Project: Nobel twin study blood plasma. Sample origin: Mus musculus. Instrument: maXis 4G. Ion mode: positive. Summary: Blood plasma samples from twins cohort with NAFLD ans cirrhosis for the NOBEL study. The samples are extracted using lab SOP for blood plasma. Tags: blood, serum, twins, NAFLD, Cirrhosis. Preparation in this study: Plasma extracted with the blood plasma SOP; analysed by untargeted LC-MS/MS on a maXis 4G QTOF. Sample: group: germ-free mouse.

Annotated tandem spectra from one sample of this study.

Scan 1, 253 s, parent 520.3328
above 20% of base peak: 89.061 [C4H9O2+ (piece *CCOCCO)]	133.085	177.112	503.307 [C22H47O12+ (loss of NH3)]	507.497	520.334 [C22H50NO12+ precursor]
below 20%: 147.068	205.019 [C3H9O10+]	221.141 [C13H19NO2+•]	271.116	385.379	411.984	498.480	504.314
[M+NH4]+ of C22H46O12: undecaethylene glycol, OCCOCCOCCOCCOCCOCCOCCOCCOCCOCCOCCO. Likely class: Organooxygen compounds. Confidence 0.98.
Ranked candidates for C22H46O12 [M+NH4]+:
undecaethylene glycol, OCCOCCOCCOCCOCCOCCOCCOCCOCCOCCOCCO (0.98)
something else (0.02)

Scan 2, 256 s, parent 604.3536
above 20% of base peak: 89.061 [C4H9O2+]	133.087 [C6H13O3+]	587.329 [C26H51O14+ (loss of NH3)]	588.326 [C25H50NO14+ (loss of CH4)]	604.355 [C26H54NO14+ precursor]
below 20%: 87.045 [C4H7O2+]	111.045 [C6H7O2+]	155.070	177.113 [C8H17O4+]	199.100	283.182	349.186	543.291	589.328
Ion formula C26H54NO14+; adduct and structure open. Confidence 0.96.

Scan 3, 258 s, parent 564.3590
above 20% of base peak: 89.060 [C4H9O2+]	133.087 [C6H13O3+]	177.115	547.332 [C24H51O13+ (loss of NH3)]	548.337	564.357 [C24H54NO13+ precursor]
below 20%: 87.045 [C4H7O2+]	221.140 [C10H21O5+]	265.166 [C12H25O6+]	353.217	397.245	459.277	503.310	549.340
C24H50O13, [M+NH4]+: dodecaethylene glycol or an isomer (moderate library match). OCCOCCOCCOCCOCCOCCOCCOCCOCCOCCOCCOCCO

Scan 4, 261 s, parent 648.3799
above 20% of base peak: 89.061	133.086 [C6H13O3+]	631.354 [C28H55O15+ (loss of NH3)]	632.358	648.383 [C28H58NO15+ precursor]
below 20%: 87.045 [C4H7O2+]	111.045 [C6H7O2+]	129.055 [C6H9O3+]	155.072	177.114	287.150 [C14H23O6+]	305.161 [C14H25O7+]	349.187 [C16H29O8+]	633.363
Likely formula C28H54O15 ([M+NH4]+, ion C28H58NO15+). Confidence 0.92.
Ranked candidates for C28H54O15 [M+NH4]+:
OCCOCCOCCOCCOCCOCCOC1COC2C(OCCOCCOCCOCCOCCO)COC12 (in silico) (0.08)
O=C(O)CCCCC(=O)OCCOCCOCCOCCOCCOCCOCCOCCOCCOCCOCCO (0.05)
something else (0.87)

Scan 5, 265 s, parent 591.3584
above 20% of base peak: 89.061 [C4H9O2+]	133.087 [C6H13O3+]	177.113 [C8H17O4+]	591.359 [C26H55O14+ precursor]
below 20%: 87.046	131.070 [C6H11O3+]	134.091	175.098 [C8H15O4+]	221.139 [C10H21O5+]	222.142	265.164	309.192	327.204	547.327
Level 3: C26H54O14 | [M+H]+ | HO-PEG13-OH or isomer | OCCOCCOCCOCCOCCOCCOCCOCCOCCOCCOCCOCCOCCO

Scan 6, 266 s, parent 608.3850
above 20% of base peak: 89.060 [C4H9O2+ (piece *CCOCCO)]	133.086 [C6H13O3+ (piece *CCOCCOCCO)]	177.111	591.360 [C26H55O14+ (loss of NH3)]	592.366	608.386 [C26H58NO14+ precursor]
below 20%: 87.046	90.066	134.090	175.102	221.140 [C10H21O5+ (piece *CCOCCOCCOCCOCCO)]	255.070	516.212	593.362
[M+NH4]+ of C26H54O14: HO-PEG13-OH, OCCOCCOCCOCCOCCOCCOCCOCCOCCOCCOCCOCCOCCO. Confidence 1.00.
Ranked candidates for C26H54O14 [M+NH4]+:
HO-PEG13-OH, OCCOCCOCCOCCOCCOCCOCCOCCOCCOCCOCCOCCOCCO (1.00)
something else (0.00)

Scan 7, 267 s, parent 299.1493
above 20% of base peak: 107.086 [C8H11+]	129.056 [C6H9O3+]	135.081 [C9H11O+]	147.066 [C6H11O4+]	165.076 [C6H13O5+]
below 20%: 83.050 [C5H7O+]	85.029 [C4H5O2+]	87.045 [C4H7O2+]	99.045	103.041	111.045 [C6H7O2+]	119.086 [C9H11+]	130.059	136.085
Likely formula C15H22O6 ([M+H]+, ion C15H23O6+). Confidence 0.97.
Ranked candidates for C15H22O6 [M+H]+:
Cc1ccc(C2OCC(O)C(C(O)C(O)CO)O2)cc1C (0.17)
Cc1ccc(C2OC(CO)C(O)C(C(O)CO)O2)cc1C (0.08)
Cc1ccc(C2OCC(O)C(C(O)C(O)CO)O2)c(C)c1 (0.06)
something else (0.69)

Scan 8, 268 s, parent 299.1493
above 20% of base peak: 107.087 [C8H11+]	111.045 [C6H7O2+]	129.056 [C6H9O3+]	135.082 [C9H11O+]	147.066 [C6H11O4+]	165.076 [C6H13O5+]
below 20%: 83.050 [C5H7O+]	85.029 [C4H5O2+]	87.045 [C4H7O2+]	99.046	103.040 [C4H7O3+]	119.086 [C9H11+]	130.059	136.086
Likely formula C15H22O6 ([M+H]+, ion C15H23O6+). Confidence 0.94.
Ranked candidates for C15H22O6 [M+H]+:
Cc1ccc(C2OCC(O)C(C(O)C(O)CO)O2)cc1C (0.14)
Cc1ccc(C2OC(CO)C(O)C(C(O)CO)O2)cc1C (0.11)
Cc1ccc(C2OCC(O)C(C(O)C(O)CO)O2)c(C)c1 (0.05)
something else (0.70)

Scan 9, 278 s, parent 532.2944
above 20% of base peak: 126.023 [C2H8NO3S+]	317.228 [C24H29+]	335.235	336.241	460.252 [C26H38NO4S+ (loss of H8O4)]	461.257	478.263 [C26H40NO5S+ (loss of 3 H2O)]	479.268	496.275 [C26H42NO6S+ (loss of 2 H2O)]	514.284 [C26H44NO7S+ (loss of H2O)]
below 20%: 253.161	353.252 [C21H37O2S+]	354.254	497.280
Likely formula C26H45NO8S ([M+H]+, ion C26H46NO8S+). Confidence 0.97.

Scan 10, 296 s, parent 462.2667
above 20% of base peak: 126.022 [C2H8NO3S+]	337.252	462.267 [C26H40NO4S+ precursor]
below 20%: 145.100	149.130	159.119	161.134 [C12H17+]	173.135	185.133 [C14H17+]	199.149 [C15H19+]	208.060	223.152 [C14H23S+]	319.245 [C24H31+]	338.255
Ion formula C26H40NO4S+; adduct and structure open. Confidence 0.97.

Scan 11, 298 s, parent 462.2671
above 20% of base peak: 126.022 [C2H8NO3S+]	337.255 [C24H33O+]	462.267 [C26H40NO4S+ precursor]
below 20%: 89.061	133.089	149.132 [C11H17+]	157.102 [C12H13+]	159.117	161.132 [C12H17+]	173.132	199.148	208.067	213.163	319.245 [C24H31+]
Ion formula C26H40NO4S+; adduct and structure open. Confidence 0.96.

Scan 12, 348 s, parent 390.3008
above 20% of base peak: 159.117 [C12H15+]	337.255 [C24H33O+ (loss of 2 H2O + NH3)]	354.279 [C24H36NO+ (loss of 2 H2O)]	372.290 [C24H38NO2+ (loss of H2O)]	373.292	390.299 [C24H40NO3+ precursor]
below 20%: 157.103 [C12H13+]	161.130	173.133 [C13H17+]	189.126	199.149 [C15H19+]	319.243 [C24H31+ (loss of H9NO3)]	338.255	355.264 [C24H35O2+ (loss of H2O + NH3)]
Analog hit: a known compound | CC(CCC(=O)OCCN)C1CCC2C3CCC4CC(=O)CCC4(C)C3CC(O)C12C | [M+H]+ | delta -44.0262 | -C2H4O. (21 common, 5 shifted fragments) Formula C24H39NO3, [M+H]+. The link is tentative.

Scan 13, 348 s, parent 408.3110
above 20% of base peak: 100.076 [C5H10NO+]	149.134 [C11H17+]	159.119	337.258	354.280 [C24H36NO+ (loss of 3 H2O)]	355.272	372.291 [C24H38NO2+ (loss of 2 H2O)]	373.292
below 20%: 135.117 [C10H15+]	145.102 [C11H13+]	161.134 [C12H17+]	199.152	319.246	406.263
Ion formula C24H42NO4+; adduct and structure open. Confidence 1.00.

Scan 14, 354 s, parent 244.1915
above 20% of base peak: 226.181 [C13H24NO2+ (loss of H2O)]
below 20%: 81.069	83.086 [C6H11+]	93.073	95.086	97.102 [C7H13+]	107.086 [C8H11+]	163.148	180.175 [C12H22N+ (loss of CH2O2 + H2O)]	181.157	198.186 [C12H24NO+ (loss of CH2O2)]	208.169	227.180	244.195 [C13H26NO3+ precursor]
Likely formula C13H25NO3 ([M+H]+, ion C13H26NO3+). Confidence 0.95.
Ranked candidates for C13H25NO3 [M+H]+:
13-amino-13-oxotridecanoic acid, NC(=O)CCCCCCCCCCCC(=O)O (in silico) (0.21)
something else (0.79)

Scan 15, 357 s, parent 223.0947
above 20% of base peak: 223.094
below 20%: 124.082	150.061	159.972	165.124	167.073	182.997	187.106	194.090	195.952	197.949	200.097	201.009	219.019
Unknown.

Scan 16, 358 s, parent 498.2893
above 20% of base peak: 126.023 [C2H8NO3S+]	159.117 [C12H15+]	213.165 [C16H21+]	337.258	399.329	417.333	418.337	460.251	462.267	464.280	478.262	480.282 [C26H42NO5S+ (loss of H2O)]	482.281	498.288 [C26H44NO6S+ precursor]
Ion formula C26H44NO6S+; adduct and structure open. Confidence 0.98.

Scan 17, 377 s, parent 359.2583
above 20% of base peak: 173.132	231.136	239.180 [C18H23+]	281.228 [C21H29+ (loss of C2H6O3)]	323.241	341.247 [C23H33O2+ (loss of H2O)]	342.250	359.261 [C23H35O3+ precursor]
below 20%: 159.115	171.117 [C13H15+]	213.127 [C15H17O+]	213.165 [C16H21+]	233.154 [C15H21O2+]	254.203 [C19H26+•]
Ion formula C23H35O3+; adduct and structure open. Confidence 1.00.
Ranked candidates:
Norcholic acid, CC(CC(=O)O)C1CCC2C3C(O)CC4CC(O)CCC4(C)C3CC(O)C12C as [M+H-2H2O]+ (0.30)
CC(CC(=O)O)C1CCC2C3C=CC4CC(O)CCC4(C)C3CC(O)C12C as [M+H-H2O]+ (0.03)
something else (0.67)

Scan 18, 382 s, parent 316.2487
above 20% of base peak: 85.029 [C4H5O2+]	316.248 [C17H34NO4+ precursor]
below 20%: 109.102 [C8H13+]	112.990	141.095	144.105	144.996	149.063	150.061	209.119	257.176 [C14H25O4+ (loss of C3H9N)]	296.197	304.167	306.159
Ion formula C17H34NO4+; adduct and structure open. Confidence 1.00.

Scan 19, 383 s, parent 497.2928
above 20% of base peak: 399.326 [C27H43O2+ (loss of H2O4S)]	417.337 [C27H45O3+ (loss of SO3)]	418.340
below 20%: 145.103	147.118	159.117 [C12H15+]	173.134	291.230	305.247	400.329	419.338	462.264	464.280	480.279
[M+H-2H2O]+ of C27H48O8S: 5b-Cyprinol sulfate, CC(CCCC(CO)COS(=O)(=O)O)C1CCC2C3C(O)CC4CC(O)CCC4(C)C3CC(O)C12C, or an isomer much like it. Confidence 0.92.

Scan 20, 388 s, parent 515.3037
above 20% of base peak: 145.102 [C11H13+]	187.150 [C14H19+]	213.164 [C16H21+]	337.252	381.314	399.326	400.328	417.336 [C27H45O3+ (loss of H2O4S)]	462.269	479.282 [C27H43O5S+ (loss of 2 H2O)]	480.276	481.285	497.291	498.291
Ion formula C27H47O7S+; adduct and structure open. Confidence 0.93.

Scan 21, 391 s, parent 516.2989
above 20% of base peak: 126.023 [C2H8NO3S+]	159.119	227.145 [C16H19O+]	337.257 [C21H37OS+]	381.311	399.319	462.265	463.267	480.278 [C26H42NO5S+ (loss of 2 H2O)]	481.286 [C26H43NO5S+•]
below 20%: 199.150 [C15H19+]	355.261	400.329	417.340
Ion formula C26H46NO7S+; adduct and structure open. Confidence 1.00.
Ranked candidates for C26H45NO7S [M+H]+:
taurohyocholic acid, CC(CCC(=O)NCCS(=O)(=O)O)C1CCC2C3C(O)C(O)C4CC(O)CCC4(C)C3CCC12C (0.15)
CC(CCC(=O)NCCS(=O)(=O)O)C1CCC2C3(O)CCC4CC(O)CCC4(C)C3CC(O)C12C (0.09)
something else (0.76)

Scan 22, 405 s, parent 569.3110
above 20% of base peak: 453.335	454.337	471.345 [C28H48NaO4+ (loss of H2O4S)]	472.347	489.358 [C28H50NaO5+ (loss of SO3)]
below 20%: 184.077	455.333	473.349	490.359	491.366	534.318	551.297	552.303	569.311 [C28H50NaO8S+ precursor]
Likely formula C28H50O8S ([M+Na]+, ion C28H50NaO8S+). Confidence 0.93.

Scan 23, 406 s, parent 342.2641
above 20% of base peak: 85.029 [C4H5O2+]	342.264 [C19H36NO4+ precursor]
below 20%: 81.071 [C6H9+]	86.032	95.087 [C7H11+]	121.104	125.096 [C8H13O+]	144.103 [C7H14NO2+]	163.148 [C12H19+]	181.164	283.139	283.191 [C16H27O4+ (loss of C3H9N)]	284.190	328.092
acylcarnitine; CAR 12:1; C19H35NO4; [M+H]+.

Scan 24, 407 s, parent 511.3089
above 20% of base peak: 123.118 [C9H15+]	253.195	377.317	395.331	396.335	413.342 [C28H45O2+ (loss of H2O4S)]	431.353 [C28H47O3+ (loss of SO3)]	493.298 [C28H45O5S+ (loss of H2O)]	511.311 [C28H47O6S+ precursor]
below 20%: 145.101 [C11H13+]	159.120 [C9H19S+]	184.071	414.347	475.285
Ion formula C28H47O6S+; adduct and structure open. This ion alone may not settle the call. Confidence 0.94.

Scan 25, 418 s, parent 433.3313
above 20% of base peak: 201.166	209.155 [C13H21O2+]	255.210 [C19H27+]	397.310 [C27H41O2+ (loss of 2 H2O)]	398.311
below 20%: 113.062	147.117 [C11H15+]	161.135	173.133 [C13H17+]	191.143 [C13H19O+]	203.181 [C15H23+]	241.197 [C18H25+]	415.325	433.330 [C27H45O4+ precursor]
Ion formula C27H45O4+; adduct and structure open. Confidence 1.00.

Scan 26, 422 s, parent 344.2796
above 20% of base peak: 85.029 [C4H5O2+]	344.279 [C19H38NO4+ precursor]
below 20%: 86.030	121.101 [C9H13+]	155.108 [C9H15O2+]	155.179	163.075 [C10H11O2+]	166.976	181.160 [C12H21O+]	211.153	285.160	285.207 [C16H29O4+ (loss of C3H9N)]	326.177	328.936
Ion formula C19H38NO4+; adduct and structure open. Confidence 1.00.

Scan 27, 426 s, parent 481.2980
above 20% of base peak: 365.321	383.331 [C27H43O+ (loss of H2O4S)]	384.336	481.299 [C27H45O5S+ precursor]
below 20%: 133.102 [C10H13+]	145.101 [C11H13+]	147.118 [C11H15+]	159.119	253.195 [C19H25+]	257.227 [C19H29+]	271.206	366.324	401.343 [C27H45O2+ (loss of SO3)]	463.289 [C27H43O4S+ (loss of H2O)]
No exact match. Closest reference: a known compound, CC(CCCC(C)(O)COS(=O)(=O)O)C1CCC2C3C(O)CC4CC(O)CCC4(C)C3CC(O)C12C ([M+H-2H2O]+ 497.2931), shifted by -15.9949 (-O). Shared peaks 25, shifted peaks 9. That gives C27H45O5S+. The scaffold is a hypothesis.

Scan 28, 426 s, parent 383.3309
above 20% of base peak: 365.321 [C27H41+ (loss of H2O)]	383.331 [C27H43O+ precursor]
below 20%: 109.102 [C8H13+]	119.085	145.102 [C11H13+]	159.117 [C12H15+]	171.118 [C13H15+]	173.133 [C13H17+]	201.165 [C15H21+]	203.180 [C15H23+]	215.181 [C16H23+]	255.210	257.228 [C19H29+]	271.243 [C20H31+]
Ion formula C27H43O+; adduct and structure open. Possibly formed in the source. Confidence 1.00.

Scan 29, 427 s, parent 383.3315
above 20% of base peak: 365.320 [C27H41+ (loss of H2O)]	383.331 [C27H43O+ precursor]
below 20%: 95.087	109.102 [C8H13+]	121.103	135.119	145.102 [C11H13+]	161.131	173.131	201.163	255.210 [C19H27+]	257.227 [C19H29+]	271.243 [C20H31+]	366.323
Ion formula C27H43O+; adduct and structure open. Possibly formed in the source. Confidence 1.00.

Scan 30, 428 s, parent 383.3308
above 20% of base peak: 365.320 [C27H41+ (loss of H2O)]	366.325	383.331 [C27H43O+ precursor]
below 20%: 121.101 [C9H13+]	145.101 [C11H13+]	159.118 [C12H15+]	199.146	215.184	227.180 [C17H23+]	229.195	239.182 [C18H23+]	253.196 [C19H25+]	255.211 [C19H27+]	282.235
Ion formula C27H43O+; adduct and structure open. Possibly formed in the source. Confidence 1.00.

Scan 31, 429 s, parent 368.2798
above 20% of base peak: 368.280 [C21H38NO4+ precursor]
below 20%: 85.029 [C4H5O2+]	86.032	97.104	107.086 [C8H11+]	109.104	123.116	129.057	144.103 [C7H14NO2+]	163.148 [C12H19+]	189.162	207.175 [C14H23O+]	309.207 [C18H29O4+ (loss of C3H9N)]	366.326
CAR 14:2, C21H37NO4, [M+H]+; acylcarnitine by its class-specific fragments. The chain is known only by its carbons and double bonds.

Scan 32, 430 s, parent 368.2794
above 20% of base peak: 368.279 [C21H38NO4+ precursor]
below 20%: 85.029 [C4H5O2+]	95.085 [C7H11+]	119.087 [C9H11+]	123.120	133.105	144.102 [C7H14NO2+]	147.067	147.117 [C11H15+]	157.052	163.148	189.166	207.176 [C14H23O+]	309.207 [C18H29O4+ (loss of C3H9N)]
Fragments are those of a acylcarnitine. Mass fits CAR 14:2, C21H37NO4, as [M+H]+.

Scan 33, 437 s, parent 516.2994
above 20% of base peak: 126.022 [C2H8NO3S+]	337.254 [C24H33O+]	462.265	463.273 [C23H43O7S+ (loss of C3H3N)]	480.276	481.286 [C26H43NO5S+•]
below 20%: 159.119	199.150 [C15H19+]	208.064 [C7H14NO4S+]	227.189	319.247 [C21H35S+]	338.256	355.257	482.273
[M+H]+ of C26H45NO7S: taurohyocholic acid, CC(CCC(=O)NCCS(=O)(=O)O)C1CCC2C3C(O)C(O)C4CC(O)CCC4(C)C3CCC12C, or an isomer much like it. Confidence 0.91.
Ranked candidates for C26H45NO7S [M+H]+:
taurohyocholic acid, CC(CCC(=O)NCCS(=O)(=O)O)C1CCC2C3C(O)C(O)C4CC(O)CCC4(C)C3CCC12C (0.37)
CC(CCC(=O)NCCS(=O)(=O)O)C1CCC2C3CC(O)C4CC(O)CCC4(C)C3CC(O)C12C (0.07)
CC(CCC(=O)NCCS(=O)(=O)O)C1CCC2C3(O)CCC4CC(O)CCC4(C)C3CC(O)C12C (0.05)
something else (0.51)
